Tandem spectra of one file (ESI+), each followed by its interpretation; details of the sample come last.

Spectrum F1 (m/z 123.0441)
95.0494 = 100 C6H7O+ (CO lost)
105.0454 = 13
86.9932 = 10
96.0449 = 8
Which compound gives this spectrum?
C7H7O2+; most likely C7H6O2 as [M+H]+. No structure assigned. Observed at 3.5 min.
Structure candidates for C7H6O2 [M+H]+, most likely first: 4-hydroxybenzaldehyde, O=Cc1ccc(O)cc1, p=0.30 | none of these, p=0.70

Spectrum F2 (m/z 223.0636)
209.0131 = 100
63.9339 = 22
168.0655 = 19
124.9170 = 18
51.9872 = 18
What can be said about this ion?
No annotation. Observed at 3.6 min.

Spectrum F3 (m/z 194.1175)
135.0442 = 100 C8H7O2+ (C3H9N lost)
107.0495 = 32 C7H7O+ (C4H9NO lost)
54.0038 = 5
Identity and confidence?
Ion formula C11H16NO2+; adduct and structure open. Observed at 3.6 min.

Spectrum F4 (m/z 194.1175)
135.0443 = 100 C8H7O2+ (C3H9N lost)
107.0494 = 28 C7H7O+ (C4H9NO lost)
Annotation?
Ion formula C11H16NO2+; adduct and structure open. Observed at 3.7 min.

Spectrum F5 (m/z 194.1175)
135.0443 = 100 C8H7O2+ (C3H9N lost)
107.0494 = 25 C7H7O+ (C4H9NO lost)
What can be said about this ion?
Ion formula C11H16NO2+; adduct and structure open. Observed at 3.8 min.

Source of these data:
Mass spectrometer: Thermo Fusion
Material: metabolite standards
Run type: standard
Project: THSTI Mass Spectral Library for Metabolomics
